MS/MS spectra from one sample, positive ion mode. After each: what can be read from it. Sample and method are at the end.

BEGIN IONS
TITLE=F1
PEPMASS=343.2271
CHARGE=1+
79.0544 49 C6H7+
81.0700 43 C6H9+
91.0542 100 C7H7+
93.0699 85 C7H9+
95.0491 16 C6H7O+
95.0855 25 C7H11+
97.0648 24 C6H9O+
105.0699 59 C8H9+
107.0491 21 C7H7O+
107.0855 47 C8H11+
117.0699 76 C9H9+
119.0855 63 C9H11+
121.0648 19 C8H9O+
121.1012 21 C9H13+
123.0804 15 C8H11O+
129.0699 30 C10H9+
131.0856 45 C10H11+
133.1012 33 C10H13+
135.0805 79 C9H11O+
135.1168 26 C10H15+
143.0856 21 C11H11+
145.1012 30 C11H13+
147.0805 35 C10H11O+
147.1169 63 C11H15+
149.0962 18 C10H13O+
149.1325 19 C11H17+
157.1012 16 C12H13+
159.1169 18 C12H15+
161.1327 25 C12H17+
163.0755 17 C10H11O2+
169.1011 19 C13H13+
171.1169 19 C13H15+
177.1273 15 C12H17O+
189.1275 26 C13H17O+
325.2161 29 C22H29O2+ (H2O lost)
343.2275 55 C22H31O3+ (precursor)
END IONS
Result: The ion is C22H31O3+. RT 10.2 min.

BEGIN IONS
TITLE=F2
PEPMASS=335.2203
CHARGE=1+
79.0544 7 C6H7+
81.0701 17 C6H9+
91.0543 8 C7H7+
93.0700 12 C7H9+
95.0856 20 C7H11+
97.0649 10 C6H9O+
101.0599 9
105.0700 8 C8H9+
107.0856 12 C8H11+
109.1013 14 C8H13+
119.0857 11 C9H11+
121.1013 16 C9H13+
125.0598 9
129.0548 6
131.0857 7 C10H11+
133.1013 14 C10H13+
135.0806 5 C9H11O+
135.1169 12 C10H15+
137.0598 13 C8H9O2+
145.1013 7 C11H13+
147.1169 12 C11H15+
149.1327 7 C11H17+
159.1170 6 C12H15+
161.1326 9 C12H17+
163.1120 5 C11H15O+
171.1170 5
173.1327 7 C13H17+
175.1483 9 C13H19+
191.1797 6
201.1276 6 C14H17O+
275.2375 8
285.2217 7
303.1960 11
303.2322 22
317.2482 14
335.2199 100 C20H31O4+ (precursor)
END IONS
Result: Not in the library, but it fragments like 6-Oxocativic acid (CC1=CC(=O)C2C(C)(C)CCCC2(C)C1CCC(C)CC(=O)O) offset by +13.9793 = +O -H2. That gives C20H30O4 ([M+H]+). The scaffold is a hypothesis. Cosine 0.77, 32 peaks. RT 10.3 min.

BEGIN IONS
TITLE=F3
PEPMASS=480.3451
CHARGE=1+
83.0857 1
86.0965 10 C5H12N+
97.1012 1
102.0914 16 C5H12NO+
104.1070 100 C5H14NO+
124.9999 7 C2H6O4P+
184.0734 15 C5H15NO4P+
480.3451 21 C24H51NO6P+ (precursor)
END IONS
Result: The ion is C24H51NO6P+. RT 10.1 min.

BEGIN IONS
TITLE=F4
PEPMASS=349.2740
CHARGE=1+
81.0700 4
83.0856 3
93.0699 4
95.0855 5 C7H11+
105.0698 2
107.0855 7 C8H11+
109.1012 3
119.0855 6 C9H11+
121.1012 5 C9H13+
123.0804 3
123.1168 2
133.1011 9 C10H13+
135.0804 5 C9H11O+
135.1167 6 C10H15+
145.1012 3
147.1168 3
149.0961 4 C10H13O+
149.1325 2
159.1169 3
161.1325 3
163.1481 3
173.1325 2
175.1481 6 C13H19+
177.1274 3
179.1430 5 C12H19O+
189.1638 3
191.1430 12 C13H19O+
203.1795 4 C15H23+
205.1588 2
275.2006 2
275.2729 3
285.2571 2
303.2678 21 C21H35O+ (CH2O2 lost)
313.2518 2
331.2629 100 C22H35O2+ (H2O lost)
349.2722 4 C22H37O3+ (precursor)
END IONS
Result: The ion is C22H37O3+. RT 10.1 min.
Structure candidates for C22H36O3 [M+H]+, most likely first: CC=Cc1oc(CCCCCCCCCCCCC(=O)O)c(C)c1C (in silico) (0.06) | CCCC=Cc1oc(CCCCCCCCCCC(=O)O)c(C)c1C (0.06) | something else (0.88)

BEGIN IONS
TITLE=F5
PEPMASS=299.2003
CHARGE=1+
79.0544 25 C6H7+
81.0701 43 C6H9+
91.0543 33 C7H7+
93.0699 26 C7H9+
95.0856 44 C7H11+
97.0649 22 C6H9O+
105.0699 39 C8H9+
107.0493 24 C7H7O+
107.0856 23 C8H11+
109.0649 18 C7H9O+
109.1013 21 C8H13+
117.0699 19 C9H9+
119.0856 29 C9H11+
123.0805 17 C8H11O+
129.0700 24 C10H9+
131.0856 28 C10H11+
133.1012 29 C10H13+
135.0805 15 C9H11O+
143.0855 23 C11H11+
145.1013 27 C11H13+
147.0805 22 C10H11O+
147.1169 22 C11H15+
155.0857 23 C12H11+
157.1013 19 C12H13+
159.1170 17 C12H15+
161.0962 16 C11H13O+
169.1013 23 C13H13+
171.1170 24 C13H15+
173.0962 42 C12H13O+
183.1170 20 C14H15+
185.1327 16 C14H17+
191.1066 15 C12H15O2+
197.1327 21 C15H17+
215.1431 36 C15H19O+ (C5H8O lost)
281.1892 33 C20H25O+ (H2O lost)
299.2006 100 C20H27O2+ (precursor)
END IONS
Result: The ion is C20H27O2+. RT 10.1 min.

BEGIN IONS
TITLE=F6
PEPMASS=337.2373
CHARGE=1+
79.0544 37 C6H7+
81.0700 98 C6H9+
83.0856 24
91.0542 28 C7H7+
93.0699 48 C7H9+
95.0492 30 C6H7O+
95.0855 100 C7H11+
97.0648 21 C6H9O+
105.0699 28 C8H9+
107.0491 28 C7H7O+
107.0855 31 C8H11+
109.0648 35 C7H9O+
109.1012 31 C8H13+
111.0441 24
117.0699 19 C9H9+
119.0855 34 C9H11+
121.0648 22 C8H9O+
121.1012 27 C9H13+
123.0804 21 C8H11O+
131.0855 28 C10H11+
133.1012 21 C10H13+
135.0804 19 C9H11O+
137.0597 40
147.0805 28 C10H11O+
151.1482 17
161.0961 18 C11H13O+
163.1482 18
177.0912 16 C11H13O2+
189.0910 26
191.1431 27 C13H19O+
205.1588 15
217.1588 27 C15H21O+
221.1537 24 C14H21O2+
275.2003 62 C18H27O2+ (C2H6O2 lost)
301.2158 50 C20H29O2+ (2 H2O lost)
319.2265 28 C20H31O3+ (H2O lost)
END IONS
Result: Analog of 8-[3-oxo-2-[(E)-pent-2-enyl]cyclopenten-1-yl]octanoic acid (CCC=CCC1=C(CCCCCCCC(=O)O)CCC1=O); mass difference +44.0262, +C2H4O. Formula C20H32O4, [M+H]+. The scaffold is a hypothesis. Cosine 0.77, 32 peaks. RT 10.2 min.

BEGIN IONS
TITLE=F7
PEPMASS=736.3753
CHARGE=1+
81.0700 3
83.0493 8 C5H7O+
85.0284 3
87.0442 2
93.0698 3
95.0856 4
99.0440 11 C5H7O2+
101.0595 9 C5H9O2+
105.0698 3
109.0654 2
111.0440 45 C6H7O2+
115.0752 4
129.0548 21 C6H9O3+
130.0648 3
135.0803 3
143.0704 12 C7H11O3+
144.0809 3
147.0804 2
149.0970 2
161.0815 3
169.0863 20 C9H13O3+
187.0967 92 C9H15O4+
201.1122 100 C10H17O4+
213.1110 3
227.1274 13 C12H19O4+
245.1384 8 C12H21O5+
365.1655 3
370.0085 2
373.1851 31 C18H29O8+
387.2017 37 C19H31O8+
444.1689 2
447.3524 2
501.2316 4
559.2692 8
573.2937 13
688.8598 2
END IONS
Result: Ion C34H58NO16+, likely [M+NH4]+ of C34H54O16; structure open. RT 10.0 min.

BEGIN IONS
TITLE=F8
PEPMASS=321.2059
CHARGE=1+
79.0544 13 C6H7+
81.0701 39 C6H9+
83.0493 8 C5H7O+
91.0542 12 C7H7+
93.0699 15 C7H9+
95.0856 32 C7H11+
97.0648 16 C6H9O+
105.0699 15 C8H9+
107.0856 13 C8H11+
109.0649 13 C7H9O+
119.0856 14 C9H11+
121.1012 13 C9H13+
123.0804 21 C8H11O+
125.0598 9 C7H9O2+
131.0855 13 C10H11+
133.1012 11 C10H13+
135.0804 20 C9H11O+
137.0598 100 C8H9O2+
145.1012 16 C11H13+
147.1169 30 C11H15+
149.0962 8 C10H13O+
151.0754 11 C9H11O2+
159.1169 24 C12H15+
161.0962 16 C11H13O+
173.0962 10 C12H13O+
175.1118 14 C12H15O+
179.1068 9 C11H15O2+
187.1118 20 C13H15O+
191.1066 8 C12H15O2+
205.1224 30 C13H17O2+
225.1639 22 C17H21+ (C2H8O4 lost)
235.1483 14 C18H19+ (CH10O4 lost)
243.1744 12 C17H23O+ (C2H6O3 lost)
253.1587 35 C18H21O+ (CH8O3 lost)
271.1692 27 C18H23O2+ (CH6O2 lost)
289.1797 100 C18H25O3+ (CH4O lost)
END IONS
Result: The ion is C19H29O4+. RT 10.0 min.

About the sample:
Source given for the study: environmental samples
Mass spectrometer: Q Exactive
Run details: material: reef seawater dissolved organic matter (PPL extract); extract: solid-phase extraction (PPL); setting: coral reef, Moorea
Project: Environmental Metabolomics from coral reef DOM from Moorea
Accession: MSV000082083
